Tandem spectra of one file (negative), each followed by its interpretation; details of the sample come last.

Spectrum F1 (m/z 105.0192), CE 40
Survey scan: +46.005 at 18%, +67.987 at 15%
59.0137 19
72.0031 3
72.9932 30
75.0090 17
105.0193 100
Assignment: Composition C3H5O4-; not identified further. Confidence 1.00. It comes off at 459 s.
Peak assignments: 105.0193 C3H5O4- precursor; 75.0090 C2H3O3- (loss of CH2O); 72.9932 C2HO3- (loss of CH4O); 59.0137 C2H3O2- (loss of CH2O2)

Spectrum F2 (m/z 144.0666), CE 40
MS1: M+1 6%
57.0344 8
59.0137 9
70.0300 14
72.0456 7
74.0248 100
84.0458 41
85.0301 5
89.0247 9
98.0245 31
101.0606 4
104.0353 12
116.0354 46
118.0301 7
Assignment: Composition C6H10NO3-; not identified further. Class: Carboxylic acids and derivatives. Confidence 1.00. It comes off at 465 s.
Peak assignments: 116.0354 C4H6NO3- (loss of C2H4); 104.0353 C3H6NO3- (loss of C3H4); 101.0606 C5H9O2- (loss of HNCO); 98.0245 C4H4NO2- (loss of C2H6O); 89.0247 C3H5O3- (loss of C3H5N); 85.0301 C4H5O2- (loss of C2H5NO); 84.0458 C4H6NO- (loss of C2H4O2); 74.0248 C2H4NO2- (loss of C4H6O); 72.0456 C3H6NO- (loss of C3H4O2); 70.0300 C3H4NO- (loss of C3H6O2); 59.0137 C2H3O2- (loss of C4H7NO); 57.0344 C3H5O- (loss of C3H5NO2)

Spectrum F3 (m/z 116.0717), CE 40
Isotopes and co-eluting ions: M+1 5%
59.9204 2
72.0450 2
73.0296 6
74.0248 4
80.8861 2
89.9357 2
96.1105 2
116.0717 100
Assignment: Composition C5H10NO2-; not identified further. Confidence 1.00. It comes off at 457 s.
Peak assignments: 116.0717 C5H10NO2- precursor; 74.0248 C2H4NO2- (loss of C3H6); 73.0296 C3H5O2- (loss of C2H5N); 72.0450 C3H6NO- (loss of C2H4O)

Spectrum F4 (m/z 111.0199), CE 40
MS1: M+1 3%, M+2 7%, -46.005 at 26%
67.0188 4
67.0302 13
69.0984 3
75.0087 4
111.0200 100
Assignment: Composition C4H3N2O2-; not identified further. Confidence 1.00. It comes off at 437 s.
Peak assignments: 111.0200 C4H3N2O2- precursor; 67.0302 C3H3N2- (loss of CO2)

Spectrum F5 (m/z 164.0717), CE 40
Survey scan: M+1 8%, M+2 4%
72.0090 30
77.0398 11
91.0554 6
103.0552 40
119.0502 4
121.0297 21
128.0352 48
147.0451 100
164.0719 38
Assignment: [M-H]- of C9H11NO2: Phenylalanine, NC(Cc1ccccc1)C(=O)O. Confidence 0.93. It comes off at 435 s.
Peak assignments: 164.0719 C9H10NO2- precursor; 147.0451 C9H7O2- (loss of NH3); 121.0297 C7H5O2- (loss of C2H5N); 119.0502 C8H7O- (loss of CH3NO); 103.0552 C8H7- (loss of CH3NO2); 91.0554 C7H7- from *Cc1ccccc1; 77.0398 C6H5- from *c1ccccc1; 72.0090 C2H2NO2- (loss of C7H8)
Structure candidates for C9H11NO2 [M-H]-, most likely first: 0.93 Phenylalanine, NC(Cc1ccccc1)C(=O)O; 0.07 other

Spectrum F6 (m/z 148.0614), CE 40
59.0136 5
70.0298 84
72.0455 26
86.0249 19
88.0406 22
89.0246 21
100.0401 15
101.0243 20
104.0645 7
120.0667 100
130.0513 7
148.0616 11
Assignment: Composition C5H10NO4-; not identified further. Confidence 1.00. It comes off at 442 s.
Peak assignments: 148.0616 C5H10NO4- precursor; 130.0513 C5H8NO3- (loss of H2O); 120.0667 C4H10NO3- (loss of CO); 101.0243 C4H5O3- (loss of CH5NO); 100.0401 C4H6NO2- (loss of CH4O2); 89.0246 C3H5O3- (loss of C2H5NO); 88.0406 C3H6NO2- (loss of C2H4O2); 86.0249 C3H4NO2- (loss of C2H6O2); 72.0455 C3H6NO- (loss of C2H4O3); 70.0298 C3H4NO- (loss of C2H6O3); 59.0136 C2H3O2- (loss of C3H7NO2)

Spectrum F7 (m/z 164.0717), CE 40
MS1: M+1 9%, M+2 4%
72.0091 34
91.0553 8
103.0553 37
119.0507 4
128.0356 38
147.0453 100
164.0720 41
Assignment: [M-H]- of C9H11NO2: Phenylalanine, NC(Cc1ccccc1)C(=O)O. Confidence 0.95. It comes off at 447 s.
Peak assignments: 164.0720 C9H10NO2- precursor; 147.0453 C9H7O2- (loss of NH3); 119.0507 C8H7O- (loss of CH3NO); 103.0553 C8H7- (loss of CH3NO2); 91.0553 C7H7- from *Cc1ccccc1; 72.0091 C2H2NO2- (loss of C7H8)
Structure candidates for C9H11NO2 [M-H]-, most likely first: 0.95 Phenylalanine, NC(Cc1ccccc1)C(=O)O; 0.05 other

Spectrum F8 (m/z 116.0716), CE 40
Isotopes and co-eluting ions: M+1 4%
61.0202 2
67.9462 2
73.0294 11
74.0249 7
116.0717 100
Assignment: Composition C5H10NO2-; not identified further. Confidence 0.98. It comes off at 433 s.
Peak assignments: 116.0717 C5H10NO2- precursor; 74.0249 C2H4NO2- (loss of C3H6); 73.0294 C3H5O2- (loss of C2H5N)

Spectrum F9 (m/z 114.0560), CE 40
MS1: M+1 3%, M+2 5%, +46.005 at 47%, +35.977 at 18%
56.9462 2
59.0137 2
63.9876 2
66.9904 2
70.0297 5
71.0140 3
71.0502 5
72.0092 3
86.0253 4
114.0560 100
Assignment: Ion C5H8NO2-, likely [M-H]- of C5H9NO2; structure open. Confidence 0.92. It comes off at 455 s.
Peak assignments: 114.0560 C5H8NO2- precursor; 86.0253 C3H4NO2- (loss of C2H4); 72.0092 C2H2NO2- (loss of C3H6); 71.0502 C4H7O- (loss of HNCO); 71.0140 C3H3O2- (loss of C2H5N); 70.0297 C3H4NO- (loss of C2H4O); 59.0137 C2H3O2- (loss of C3H5N)

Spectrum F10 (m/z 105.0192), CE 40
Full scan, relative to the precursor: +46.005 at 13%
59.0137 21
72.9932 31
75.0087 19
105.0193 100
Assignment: Composition C3H5O4-; not identified further. Confidence 1.00. It comes off at 447 s.
Peak assignments: 105.0193 C3H5O4- precursor; 75.0087 C2H3O3- (loss of CH2O); 72.9932 C2HO3- (loss of CH4O); 59.0137 C2H3O2- (loss of CH2O2)

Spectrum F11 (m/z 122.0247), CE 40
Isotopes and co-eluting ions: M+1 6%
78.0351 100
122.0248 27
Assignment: Ion C6H4NO2-, likely [M-H]- of C6H5NO2; structure open. Confidence 0.97. It comes off at 460 s.
Peak assignments: 122.0248 C6H4NO2- precursor; 78.0351 C5H4N- (loss of CO2)
Structure candidates for C6H5NO2 [M-H]-, most likely first: 0.08 nicotinic acid, O=C(O)c1cccnc1; 0.05 Isonicotinic acid, O=C(O)c1ccncc1; 0.87 other

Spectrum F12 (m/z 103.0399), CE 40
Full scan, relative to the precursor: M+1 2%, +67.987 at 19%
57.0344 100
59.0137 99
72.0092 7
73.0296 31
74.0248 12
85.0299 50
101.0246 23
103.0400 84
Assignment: Composition C4H7O3-; not identified further. Confidence 1.00. It comes off at 464 s.
Peak assignments: 103.0400 C4H7O3- precursor; 85.0299 C4H5O2- (loss of H2O); 73.0296 C3H5O2- (loss of CH2O); 59.0137 C2H3O2- (loss of C2H4O); 57.0344 C3H5O- (loss of CH2O2)

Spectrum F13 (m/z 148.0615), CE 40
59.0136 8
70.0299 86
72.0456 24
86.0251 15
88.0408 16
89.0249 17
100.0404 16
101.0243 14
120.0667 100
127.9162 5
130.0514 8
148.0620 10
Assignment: Composition C5H10NO4-; not identified further. Confidence 1.00. It comes off at 454 s.
Peak assignments: 148.0620 C5H10NO4- precursor; 130.0514 C5H8NO3- (loss of H2O); 120.0667 C4H10NO3- (loss of CO); 101.0243 C4H5O3- (loss of CH5NO); 100.0404 C4H6NO2- (loss of CH4O2); 89.0249 C3H5O3- (loss of C2H5NO); 88.0408 C3H6NO2- (loss of C2H4O2); 86.0251 C3H4NO2- (loss of C2H6O2); 72.0456 C3H6NO- (loss of C2H4O3); 70.0299 C3H4NO- (loss of C2H6O3); 59.0136 C2H3O2- (loss of C3H7NO2)

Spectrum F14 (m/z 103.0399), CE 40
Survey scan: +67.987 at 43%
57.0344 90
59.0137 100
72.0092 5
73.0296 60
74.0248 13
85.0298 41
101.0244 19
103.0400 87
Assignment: Composition C4H7O3-; not identified further. Confidence 1.00. It comes off at 440 s.
Peak assignments: 103.0400 C4H7O3- precursor; 85.0298 C4H5O2- (loss of H2O); 73.0296 C3H5O2- (loss of CH2O); 59.0137 C2H3O2- (loss of C2H4O); 57.0344 C3H5O- (loss of CH2O2)

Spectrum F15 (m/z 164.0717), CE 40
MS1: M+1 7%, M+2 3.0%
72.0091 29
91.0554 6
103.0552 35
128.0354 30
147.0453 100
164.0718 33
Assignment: [M-H]- of C9H11NO2: Phenylalanine, NC(Cc1ccccc1)C(=O)O. Class: Carboxylic acids and derivatives. Confidence 0.95. It comes off at 459 s.
Peak assignments: 164.0718 C9H10NO2- precursor; 147.0453 C9H7O2- (loss of NH3); 103.0552 C8H7- (loss of CH3NO2); 91.0554 C7H7- from *Cc1ccccc1; 72.0091 C2H2NO2- (loss of C7H8)
Structure candidates for C9H11NO2 [M-H]-, most likely first: 0.95 Phenylalanine, NC(Cc1ccccc1)C(=O)O; 0.05 other

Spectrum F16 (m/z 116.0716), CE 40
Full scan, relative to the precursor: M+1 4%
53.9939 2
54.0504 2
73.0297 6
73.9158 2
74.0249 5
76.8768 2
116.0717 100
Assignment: Composition C5H10NO2-; not identified further. Confidence 1.00. It comes off at 445 s.
Peak assignments: 116.0717 C5H10NO2- precursor; 74.0249 C2H4NO2- (loss of C3H6); 73.0297 C3H5O2- (loss of C2H5N)

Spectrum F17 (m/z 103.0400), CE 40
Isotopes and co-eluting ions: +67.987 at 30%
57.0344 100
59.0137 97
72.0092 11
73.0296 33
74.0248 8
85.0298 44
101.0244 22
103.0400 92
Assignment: Composition C4H7O3-; not identified further. Confidence 1.00. It comes off at 452 s.
Peak assignments: 103.0400 C4H7O3- precursor; 85.0298 C4H5O2- (loss of H2O); 73.0296 C3H5O2- (loss of CH2O); 59.0137 C2H3O2- (loss of C2H4O); 57.0344 C3H5O- (loss of CH2O2)

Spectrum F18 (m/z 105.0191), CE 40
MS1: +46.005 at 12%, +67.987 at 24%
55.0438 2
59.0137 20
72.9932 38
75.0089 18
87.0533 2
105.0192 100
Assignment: Composition C3H5O4-; not identified further. Confidence 1.00. It comes off at 432 s.
Peak assignments: 105.0192 C3H5O4- precursor; 75.0089 C2H3O3- (loss of CH2O); 72.9932 C2HO3- (loss of CH4O); 59.0137 C2H3O2- (loss of CH2O2)

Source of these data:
Sample origin: Mus musculus
Instrument: Thermo Q Exactive Orbitrap
Run details: extract: 80% methanol; material: T cells; chromatography: HILIC; XBridge Amide (100 x 4.6mm,3.5um)
Repository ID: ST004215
